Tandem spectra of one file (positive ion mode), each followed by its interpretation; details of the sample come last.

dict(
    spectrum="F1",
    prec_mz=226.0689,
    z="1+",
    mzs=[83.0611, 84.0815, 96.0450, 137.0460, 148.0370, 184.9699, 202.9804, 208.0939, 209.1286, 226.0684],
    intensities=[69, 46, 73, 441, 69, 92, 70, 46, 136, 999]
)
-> The ion is C8H13NNaO5+. Another ion of the same compound would help confirm this. Confidence 0.98. It comes off at 19 s.
Assigned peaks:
84.0815 C5H10N+
96.0450 C5H6NO+
148.0370 C6H7NNaO2+
226.0684 C8H13NNaO5+ precursor

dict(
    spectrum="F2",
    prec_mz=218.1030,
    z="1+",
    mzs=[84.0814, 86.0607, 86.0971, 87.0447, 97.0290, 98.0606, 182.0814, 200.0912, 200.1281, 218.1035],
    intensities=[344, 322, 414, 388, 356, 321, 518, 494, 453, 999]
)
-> The ion is C9H16NO5+. Confidence 0.92. It comes off at 20 s.
Assigned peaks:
84.0814 C5H10N+
86.0607 C4H8NO+
86.0971 C5H12N+
87.0447 C4H7O2+
97.0290 C5H5O2+
98.0606 C5H8NO+
182.0814 C9H12NO3+
218.1035 C9H16NO5+ precursor

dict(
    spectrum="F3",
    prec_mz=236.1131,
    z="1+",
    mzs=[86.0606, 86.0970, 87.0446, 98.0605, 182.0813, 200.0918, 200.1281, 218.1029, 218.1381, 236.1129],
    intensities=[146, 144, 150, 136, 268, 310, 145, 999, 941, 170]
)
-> C9H18NO6+; most likely C9H17NO6 as [M+H]+. No structure assigned. Class: Carboxylic acids and derivatives. Confidence 0.98. It comes off at 20 s.
Assigned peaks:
86.0606 C4H8NO+
86.0970 C5H12N+
87.0446 C4H7O2+
98.0605 C5H8NO+
182.0813 C9H12NO3+
200.0918 C9H14NO4+
218.1029 C9H16NO5+
236.1129 C9H18NO6+ precursor

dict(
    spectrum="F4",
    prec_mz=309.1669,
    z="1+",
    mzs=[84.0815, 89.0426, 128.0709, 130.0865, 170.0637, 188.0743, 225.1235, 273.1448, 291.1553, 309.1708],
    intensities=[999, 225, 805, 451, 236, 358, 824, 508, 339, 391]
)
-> C12H24N2O7, [M+H]+: fructosyl-lysine or an isomer (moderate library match). NC(CCCCNCC(=O)C(O)C(O)C(O)CO)C(=O)O. It comes off at 19 s.
Assigned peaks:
84.0815 C5H10N+
128.0709 C6H10NO2+
130.0865 C6H12NO2+
225.1235 C11H17N2O3+
273.1448 C12H21N2O5+
291.1553 C12H23N2O6+

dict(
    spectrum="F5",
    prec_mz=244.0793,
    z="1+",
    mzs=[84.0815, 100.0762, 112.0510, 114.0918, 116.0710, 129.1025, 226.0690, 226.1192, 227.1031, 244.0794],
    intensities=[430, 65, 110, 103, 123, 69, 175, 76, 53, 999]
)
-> C8H15NNaO6+; most likely C8H15NO6 as [M+Na]+. No structure assigned. Confidence 0.96. It comes off at 19 s.
Assigned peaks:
84.0815 C5H10N+
100.0762 C5H10NO+
114.0918 C6H12NO+
116.0710 C5H10NO2+
226.0690 C8H13NNaO5+
244.0794 C8H15NNaO6+ precursor
Chance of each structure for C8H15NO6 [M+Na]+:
N-Acetyl-D-Mannosamine, CC(=O)NC(C=O)C(O)C(O)C(O)CO: 0.18
N-acetylglucosamine, CC(=O)NC1C(O)OC(CO)C(O)C1O: 0.10
something else: 0.72

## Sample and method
Organism or sample type: Mus musculus
Instrument: Q Exactive
Preparation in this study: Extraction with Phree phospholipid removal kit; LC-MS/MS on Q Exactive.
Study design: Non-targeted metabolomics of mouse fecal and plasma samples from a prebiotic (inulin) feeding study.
Extract: Phree phospholipid removal kit
Treatment: inulin prebiotic
Material: feces
Data set: Plasma and Fecal Samples
